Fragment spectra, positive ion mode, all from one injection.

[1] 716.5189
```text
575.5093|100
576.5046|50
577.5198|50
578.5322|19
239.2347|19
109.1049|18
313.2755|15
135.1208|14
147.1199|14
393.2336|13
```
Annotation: [M+H]+ of PE 34:2, C39H74NO8P (rule-based lipid annotation). Only the total of carbons and double bonds is known. It comes off at 8.4 min.
Annotated peaks: 577.5198 C37H69O4+; 576.5046 C36H66NO4+; 575.5093 C37H67O4+; 313.2755 C19H37O3+

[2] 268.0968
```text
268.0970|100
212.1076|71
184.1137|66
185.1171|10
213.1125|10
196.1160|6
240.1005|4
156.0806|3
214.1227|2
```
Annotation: The ion is C16H14NO3+. Estimated probability 0.99. It comes off at 4.8 min.
Chance of each structure for C16H15NO4 [M+H-H2O]+: Coumarin 343, O=C(O)c1cc2cc3c4c(c2oc1=O)CCCN4CCC3 (30%); not listed (70%)
Annotated peaks: 268.0970 precursor; 212.1076 C14H14NO+ (C2O2 lost); 184.1137 C13H14N+ (C3O3 lost); 156.0806 C11H10N+

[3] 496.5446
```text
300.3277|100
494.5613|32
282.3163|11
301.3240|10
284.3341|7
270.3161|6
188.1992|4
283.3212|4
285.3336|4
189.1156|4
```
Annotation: The ion is C33H70NO+. Estimated probability 1.00. It comes off at 11.3 min.
Annotated peaks: 300.3277 C19H42NO+; 284.3341 C19H42N+; 282.3163 C19H40N+; 270.3161 C18H40N+

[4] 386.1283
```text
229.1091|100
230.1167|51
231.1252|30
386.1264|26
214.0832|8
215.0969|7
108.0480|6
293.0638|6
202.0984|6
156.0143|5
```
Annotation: Ion C18H20N5O3S+, likely [M+H]+ of C18H19N5O3S; structure open. Likely class: Benzene and substituted derivatives. Estimated probability 0.96. It comes off at 5.0 min.
Chance of each structure for C18H19N5O3S [M+H]+: Nc1ccc(S(=O)(=O)Nc2nc3ccccc3nc2N2CCOCC2)cc1 (11%); not listed (89%)
Annotated peaks: 386.1264 precursor; 231.1252 C12H15N4O+; 230.1167 C12H14N4O+•; 229.1091 C12H13N4O+; 215.0969 C8H15N4OS+; 202.0984 C11H12N3O+; 108.0480 C3H10NOS+

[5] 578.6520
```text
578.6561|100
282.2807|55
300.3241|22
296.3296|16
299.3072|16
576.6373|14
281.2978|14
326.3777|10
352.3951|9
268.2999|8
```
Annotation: No confident match or formula. It comes off at 10.4 min.

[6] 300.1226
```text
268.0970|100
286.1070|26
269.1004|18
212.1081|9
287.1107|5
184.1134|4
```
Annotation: Ion C17H18NO4+, likely [M+H]+ of C17H17NO4; structure open. Likely class: Coumarins and derivatives. Estimated probability 1.00. It comes off at 4.8 min.
Chance of each structure for C17H17NO4 [M+H]+: COC(=O)c1cc2cc3c4c(c2oc1=O)CCCN4CCC3 (in silico) (20%); not listed (80%)
Annotated peaks: 286.1070 C16H16NO4+ (CH2 lost); 268.0970 C16H14NO3+ (CH4O lost); 212.1081 C14H14NO+ (C3H4O3 lost)

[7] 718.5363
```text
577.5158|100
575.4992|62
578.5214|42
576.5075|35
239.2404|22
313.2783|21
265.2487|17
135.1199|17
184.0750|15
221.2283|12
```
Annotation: The ion is C39H77NO8P+. Likely class: Glycerophospholipids. Estimated probability 0.99. It comes off at 8.1 min.
Annotated peaks: 313.2783 C22H35N+•; 221.2283 C16H29+; 184.0750 C5H15NO4P+

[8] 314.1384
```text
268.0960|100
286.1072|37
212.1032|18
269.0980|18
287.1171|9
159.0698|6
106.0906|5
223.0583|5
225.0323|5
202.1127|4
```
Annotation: Not annotated. It comes off at 5.7 min.

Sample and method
Instrument: maXis
Run type: pooled QC
Study: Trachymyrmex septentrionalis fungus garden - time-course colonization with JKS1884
